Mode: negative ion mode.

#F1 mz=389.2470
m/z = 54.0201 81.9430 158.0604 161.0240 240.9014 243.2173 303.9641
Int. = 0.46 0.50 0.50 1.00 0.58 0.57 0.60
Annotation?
No annotation. Energy setting: 27.5.

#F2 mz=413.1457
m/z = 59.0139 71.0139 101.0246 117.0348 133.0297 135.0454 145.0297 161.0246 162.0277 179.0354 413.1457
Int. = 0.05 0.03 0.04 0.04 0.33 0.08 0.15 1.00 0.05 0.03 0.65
assignment = [C2H3O2-] - - [C8H5O-] [C8H5O2-] [C8H7O2-] [C9H5O2-] [C9H5O3-] - - [precursor]
What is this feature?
Ion C19H25O10-, likely [M-H]- of C19H26O10; structure open. (p = 0.99). Energy setting: 27.5.
Candidates for C19H26O10 [M-H]-, with the chance of each: 0.06 CC(CCO)OC1OC(COC(=O)C=Cc2ccc(O)c(O)c2)C(O)C(O)C1O (in silico); 0.05 CC(O)C(C)OC1OC(COC(=O)C=Cc2ccc(O)c(O)c2)C(O)C(O)C1O (in silico); 0.89 none of these

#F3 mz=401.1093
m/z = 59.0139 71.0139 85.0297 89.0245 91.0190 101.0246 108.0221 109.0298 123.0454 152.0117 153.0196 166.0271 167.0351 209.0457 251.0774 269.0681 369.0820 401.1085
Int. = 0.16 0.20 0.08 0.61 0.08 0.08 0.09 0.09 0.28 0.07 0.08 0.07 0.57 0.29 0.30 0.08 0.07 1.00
assignment = [C2H3O2-] [C3H3O2-] [C4H5O2-] [C3H5O3-] - [C4H5O3-] [C6H4O2-•] [C6H5O2-] [C7H7O2-] [C7H4O4-•] [C7H5O4-] [C8H6O4-•] [C8H7O4-] [C10H9O5-] [C9H15O8-] - [C16H17O10-] [precursor]
What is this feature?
Ion C17H21O11-, likely [M-H]- of C17H22O11; structure open. (p = 0.99). Energy setting: 27.5.

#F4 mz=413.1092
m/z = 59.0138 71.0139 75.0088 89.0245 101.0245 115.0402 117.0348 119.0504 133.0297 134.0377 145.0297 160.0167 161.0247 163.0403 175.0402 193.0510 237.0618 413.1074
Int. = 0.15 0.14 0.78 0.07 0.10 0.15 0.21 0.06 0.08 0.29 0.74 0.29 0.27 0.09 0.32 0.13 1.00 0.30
assignment = [C2H3O2-] [C3H3O2-] [C2H3O3-] [C3H5O3-] [C4H5O3-] [C5H7O3-] [C8H5O-] [C8H7O-] [C8H5O2-] [C8H6O2-•] [C9H5O2-] - [C9H5O3-] [C9H7O3-] [C10H7O3-] [C10H9O4-] [C8H13O8-] [precursor]
What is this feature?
Composition C18H21O11-; not identified further. (p = 0.97). Energy setting: 27.5.

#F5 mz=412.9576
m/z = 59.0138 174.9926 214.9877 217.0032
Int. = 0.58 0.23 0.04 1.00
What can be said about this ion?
Not annotated. Energy setting: 27.5.

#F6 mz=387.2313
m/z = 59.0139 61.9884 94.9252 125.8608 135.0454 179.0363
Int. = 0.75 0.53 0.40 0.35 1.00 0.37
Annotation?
Unassigned. Energy setting: 27.5.

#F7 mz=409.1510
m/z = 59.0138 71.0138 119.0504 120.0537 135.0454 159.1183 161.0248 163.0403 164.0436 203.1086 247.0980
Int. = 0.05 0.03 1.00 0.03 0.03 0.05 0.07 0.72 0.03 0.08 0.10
assignment = [C2H3O2-] - [C8H7O-] - - [C12H15-] [C9H5O3-] [C9H7O3-] - [C13H15O2-] [C14H15O4-]
Annotation?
Ion C20H25O9-, likely [M-H]- of C20H26O9; structure open. (p = 0.98). Energy setting: 27.5.

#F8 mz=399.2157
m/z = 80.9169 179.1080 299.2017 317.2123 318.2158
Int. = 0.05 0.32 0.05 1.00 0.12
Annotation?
No annotation. Energy setting: 27.5.

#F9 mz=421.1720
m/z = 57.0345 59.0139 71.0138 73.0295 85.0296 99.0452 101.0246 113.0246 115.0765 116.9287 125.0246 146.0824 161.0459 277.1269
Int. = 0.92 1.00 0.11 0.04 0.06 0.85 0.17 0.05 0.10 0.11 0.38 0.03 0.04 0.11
assignment = [C3H5O-] [C2H3O2-] [C3H3O2-] - [C4H5O2-] [C5H7O2-] [C4H5O3-] [C5H5O3-] [C6H11O2-] - [C6H5O3-] - - -
Annotation?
Composition C18H29O11-; not identified further. (p = 1.00). Energy setting: 27.5.

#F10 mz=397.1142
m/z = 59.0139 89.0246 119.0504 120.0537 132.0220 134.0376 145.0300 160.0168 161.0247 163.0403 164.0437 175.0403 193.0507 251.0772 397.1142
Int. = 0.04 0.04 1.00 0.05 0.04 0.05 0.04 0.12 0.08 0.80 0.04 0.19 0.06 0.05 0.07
assignment = - - [C8H7O-] - - - - - [C9H5O3-] [C9H7O3-] - [C10H7O3-] [C10H9O4-] [C9H15O8-] [precursor]
Best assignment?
Ion C18H21O10-, likely [M-H]- of C18H22O10; structure open. (p = 0.85). Energy setting: 27.5.

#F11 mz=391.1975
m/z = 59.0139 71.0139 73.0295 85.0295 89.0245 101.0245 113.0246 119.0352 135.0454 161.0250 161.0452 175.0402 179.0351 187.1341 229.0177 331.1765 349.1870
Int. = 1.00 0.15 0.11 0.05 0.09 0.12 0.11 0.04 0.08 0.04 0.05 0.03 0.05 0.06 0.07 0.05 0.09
assignment = [C2H3O2-] [C3H3O2-] [C3H5O2-] [C4H5O2-] [C3H5O3-] [C4H5O3-] [C5H5O3-] - [C8H7O2-] [C9H5O3-] [C6H9O5-] - [C9H7O4-] [C10H19O3-] - [C16H27O7-] [C16H29O8-]
What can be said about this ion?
Composition C18H31O9-; not identified further. (p = 1.00). Energy setting: 27.5.

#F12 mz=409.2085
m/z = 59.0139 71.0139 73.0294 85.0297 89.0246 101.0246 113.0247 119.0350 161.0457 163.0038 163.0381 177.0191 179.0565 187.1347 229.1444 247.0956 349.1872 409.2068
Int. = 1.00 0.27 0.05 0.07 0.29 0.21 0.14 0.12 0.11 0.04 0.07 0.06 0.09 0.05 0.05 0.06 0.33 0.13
assignment = [C2H3O2-] [C3H3O2-] [C3H5O2-] [C4H5O2-] [C3H5O3-] [C4H5O3-] [C5H5O3-] [C4H7O4-] [C6H9O5-] - - [C9H5O4-] [C6H11O6-] [C10H19O3-] [C12H21O4-] - [C16H29O8-] [precursor]
Which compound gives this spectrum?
Composition C18H33O10-; not identified further. (p = 0.99). Energy setting: 27.5.

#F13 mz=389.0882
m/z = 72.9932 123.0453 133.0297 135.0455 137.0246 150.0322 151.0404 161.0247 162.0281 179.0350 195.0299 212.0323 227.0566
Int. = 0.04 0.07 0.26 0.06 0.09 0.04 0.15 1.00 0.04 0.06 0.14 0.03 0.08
assignment = [C2HO3-] [C7H7O2-] [C8H5O2-] [C8H7O2-] [C7H5O3-] - [C8H7O3-] [C9H5O3-] - [C9H7O4-] [C9H7O5-] - [C10H11O6-]
What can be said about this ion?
Composition C19H17O9-; not identified further. (p = 1.00). Energy setting: 27.5.

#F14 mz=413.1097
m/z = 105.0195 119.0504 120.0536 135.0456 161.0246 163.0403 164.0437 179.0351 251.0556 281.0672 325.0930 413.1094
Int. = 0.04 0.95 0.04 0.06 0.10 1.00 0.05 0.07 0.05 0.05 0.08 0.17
assignment = - [C8H7O-] - [C8H7O2-] [C9H5O3-] [C9H7O3-] - [C9H7O4-] [C12H11O6-] [C13H13O7-] [C15H17O8-] [precursor]
Identity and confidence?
Ion C18H21O11-, likely [M-H]- of C18H22O11; structure open. Class: Organooxygen compounds. (p = 0.98). Energy setting: 27.5.

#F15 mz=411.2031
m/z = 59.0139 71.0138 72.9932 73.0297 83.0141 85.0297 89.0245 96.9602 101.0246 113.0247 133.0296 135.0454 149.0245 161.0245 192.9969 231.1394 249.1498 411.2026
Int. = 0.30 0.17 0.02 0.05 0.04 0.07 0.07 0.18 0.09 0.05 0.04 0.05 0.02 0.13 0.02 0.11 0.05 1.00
assignment = [C2H3O2-] [C3H3O2-] [C2HO3-] [C3H5O2-] [C4H3O2-] [C4H5O2-] [C3H5O3-] - [C4H5O3-] [C5H5O3-] [C8H5O2-] [C8H7O2-] [C8H5O3-] [C9H5O3-] - [C15H19O2-] [C15H21O3-] [precursor]
What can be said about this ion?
Ion C21H31O8-, likely [M-H]- of C21H32O8; structure open. (p = 0.94). Energy setting: 27.5.

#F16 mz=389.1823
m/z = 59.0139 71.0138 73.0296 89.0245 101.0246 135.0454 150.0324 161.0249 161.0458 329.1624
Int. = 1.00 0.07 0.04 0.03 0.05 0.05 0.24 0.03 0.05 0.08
assignment = [C2H3O2-] [C3H3O2-] [C3H5O2-] - [C4H5O3-] [C8H7O2-] [C8H6O3-•] - [C6H9O5-] -
What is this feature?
Ion C18H29O9-, likely [M-H]- of C18H30O9; structure open. (p = 0.95). Energy setting: 27.5.

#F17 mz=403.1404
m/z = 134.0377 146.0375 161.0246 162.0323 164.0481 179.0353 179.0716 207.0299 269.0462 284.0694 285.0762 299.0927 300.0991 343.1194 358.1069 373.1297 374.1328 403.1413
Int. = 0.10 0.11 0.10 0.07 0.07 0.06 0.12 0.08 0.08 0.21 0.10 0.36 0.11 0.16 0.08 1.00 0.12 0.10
assignment = [C8H6O2-•] [C9H6O2-•] [C9H5O3-] - - [C9H7O4-] [C10H11O3-] [C10H7O5-] [C15H9O5-] [C16H12O5-•] - [C17H15O5-] - [C19H19O6-] - [C20H21O7-] - [precursor]
What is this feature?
Composition C21H23O8-; not identified further. (p = 1.00). Energy setting: 27.5.

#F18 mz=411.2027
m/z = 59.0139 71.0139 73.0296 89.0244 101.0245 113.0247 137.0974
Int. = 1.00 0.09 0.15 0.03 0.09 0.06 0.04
assignment = [C2H3O2-] [C3H3O2-] [C3H5O2-] - [C4H5O3-] [C5H5O3-] [C9H13O-]
Which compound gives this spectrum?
Ion C21H31O8-, likely [M-H]- of C21H32O8; structure open. (p = 0.97). Energy setting: 27.5.
Candidates for C21H32O8 [M-H]-, with the chance of each: 0.29 CC(=O)OCC1OC(OC(C)C=CC2C(C)=CC(=O)CC2(C)C)C(O)C(O)C1O; 0.03 CC(=O)OC1C(OC(C)C=CC2C(C)=CC(=O)CC2(C)C)OC(CO)C(O)C1O (in silico); 0.68 none of these

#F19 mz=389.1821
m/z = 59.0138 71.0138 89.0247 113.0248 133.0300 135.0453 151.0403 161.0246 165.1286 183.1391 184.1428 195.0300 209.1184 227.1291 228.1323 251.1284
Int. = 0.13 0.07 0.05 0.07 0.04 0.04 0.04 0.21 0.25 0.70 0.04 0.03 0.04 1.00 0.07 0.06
assignment = [C2H3O2-] [C3H3O2-] [C3H5O3-] [C5H5O3-] [C8H5O2-] - - [C9H5O3-] [C11H17O-] [C11H19O2-] - - - [C12H19O4-] - [C14H19O4-]
Best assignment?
Composition C18H29O9-; not identified further. (p = 1.00). Energy setting: 27.5.

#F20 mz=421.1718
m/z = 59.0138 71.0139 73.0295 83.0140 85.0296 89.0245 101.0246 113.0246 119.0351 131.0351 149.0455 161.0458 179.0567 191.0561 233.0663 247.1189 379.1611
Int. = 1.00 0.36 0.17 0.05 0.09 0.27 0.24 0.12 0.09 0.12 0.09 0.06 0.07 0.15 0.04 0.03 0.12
assignment = [C2H3O2-] [C3H3O2-] [C3H5O2-] [C4H3O2-] [C4H5O2-] [C3H5O3-] [C4H5O3-] [C5H5O3-] [C4H7O4-] [C5H7O4-] [C5H9O5-] [C6H9O5-] [C6H11O6-] [C7H11O6-] [C9H13O7-] - [C16H27O10-]
Annotation?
Composition C18H29O11-; not identified further. (p = 0.99). Energy setting: 27.5.

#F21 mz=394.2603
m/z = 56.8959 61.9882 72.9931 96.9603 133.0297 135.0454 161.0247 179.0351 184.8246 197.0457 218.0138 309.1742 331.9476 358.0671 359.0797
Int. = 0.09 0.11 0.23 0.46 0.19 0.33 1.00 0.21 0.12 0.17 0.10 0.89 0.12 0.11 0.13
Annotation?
No annotation. Energy setting: 27.5.

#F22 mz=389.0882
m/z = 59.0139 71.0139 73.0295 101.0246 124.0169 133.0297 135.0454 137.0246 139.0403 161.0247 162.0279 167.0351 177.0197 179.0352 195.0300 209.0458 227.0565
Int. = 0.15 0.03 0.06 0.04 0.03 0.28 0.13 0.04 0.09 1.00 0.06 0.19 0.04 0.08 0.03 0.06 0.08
assignment = [C2H3O2-] - [C3H5O2-] [C4H5O3-] - [C8H5O2-] [C8H7O2-] - [C7H7O3-] [C9H5O3-] - [C8H7O4-] [C9H5O4-] [C9H7O4-] - [C10H9O5-] [C10H11O6-]
Best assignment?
Composition C19H17O9-; not identified further. (p = 1.00). Energy setting: 27.5.

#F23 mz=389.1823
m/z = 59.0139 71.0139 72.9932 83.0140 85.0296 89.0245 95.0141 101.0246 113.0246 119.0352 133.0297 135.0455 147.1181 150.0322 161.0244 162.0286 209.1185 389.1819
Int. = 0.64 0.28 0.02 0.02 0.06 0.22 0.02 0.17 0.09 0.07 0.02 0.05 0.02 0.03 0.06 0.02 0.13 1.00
assignment = [C2H3O2-] [C3H3O2-] - - [C4H5O2-] [C3H5O3-] - [C4H5O3-] [C5H5O3-] [C4H7O4-] - [C8H7O2-] - - [C9H5O3-] - [C12H17O3-] [precursor]
Identity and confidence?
Ion C18H29O9-, likely [M-H]- of C18H30O9; structure open. (p = 0.97). Energy setting: 27.5.

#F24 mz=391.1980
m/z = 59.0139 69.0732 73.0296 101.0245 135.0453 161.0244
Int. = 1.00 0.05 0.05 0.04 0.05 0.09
assignment = [C2H3O2-] - [C3H5O2-] - [C8H7O2-] [C9H5O3-]
Best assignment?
Composition C18H31O9-; not identified further. (p = 1.00). Energy setting: 27.5.

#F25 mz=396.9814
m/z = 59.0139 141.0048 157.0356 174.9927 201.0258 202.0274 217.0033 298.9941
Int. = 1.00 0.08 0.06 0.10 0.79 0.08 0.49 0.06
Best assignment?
Not annotated. Energy setting: 27.5.

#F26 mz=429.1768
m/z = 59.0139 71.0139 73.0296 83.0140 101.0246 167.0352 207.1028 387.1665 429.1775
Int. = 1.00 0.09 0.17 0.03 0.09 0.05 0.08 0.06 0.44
assignment = [C2H3O2-] [C3H3O2-] [C3H5O2-] - [C4H5O3-] [C8H7O4-] [C12H15O3-] [C18H27O9-] [precursor]
Which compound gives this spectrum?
Ion C20H29O10-, likely [M-H]- of C20H30O10; structure open. (p = 0.98). Energy setting: 27.5.
Candidates for C20H30O10 [M-H]-, with the chance of each: 0.15 CC(=O)OCC1OC(OCCC=CCC2C(=O)CCC2CC(=O)O)C(O)C(O)C1O (in silico); 0.85 none of these

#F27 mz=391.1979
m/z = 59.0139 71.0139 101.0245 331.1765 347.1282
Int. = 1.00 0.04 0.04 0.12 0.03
assignment = [C2H3O2-] - [C4H5O3-] [C16H27O7-] -
Annotation?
Composition C18H31O9-; not identified further. Class: Fatty Acyls. (p = 1.00). Energy setting: 27.5.

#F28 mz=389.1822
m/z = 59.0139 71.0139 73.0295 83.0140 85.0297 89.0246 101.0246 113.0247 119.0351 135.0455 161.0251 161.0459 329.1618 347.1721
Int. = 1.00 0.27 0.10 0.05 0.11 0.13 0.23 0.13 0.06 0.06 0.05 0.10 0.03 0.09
assignment = [C2H3O2-] [C3H3O2-] [C3H5O2-] [C4H3O2-] [C4H5O2-] [C3H5O3-] [C4H5O3-] [C5H5O3-] [C4H7O4-] [C8H7O2-] [C9H5O3-] [C6H9O5-] - [C16H27O8-]
What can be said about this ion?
Ion C18H29O9-, likely [M-H]- of C18H30O9; structure open. (p = 0.98). Energy setting: 27.5.

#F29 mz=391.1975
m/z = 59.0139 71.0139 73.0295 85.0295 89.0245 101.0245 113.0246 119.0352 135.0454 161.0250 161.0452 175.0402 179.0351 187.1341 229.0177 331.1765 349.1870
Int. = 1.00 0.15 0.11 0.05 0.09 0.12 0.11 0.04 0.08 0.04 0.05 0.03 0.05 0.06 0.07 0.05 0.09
assignment = [C2H3O2-] [C3H3O2-] [C3H5O2-] [C4H5O2-] [C3H5O3-] [C4H5O3-] [C5H5O3-] - [C8H7O2-] [C9H5O3-] [C6H9O5-] - [C9H7O4-] [C10H19O3-] - [C16H27O7-] [C16H29O8-]
Which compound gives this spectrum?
Composition C18H31O9-; not identified further. (p = 1.00). Energy setting: 27.5.
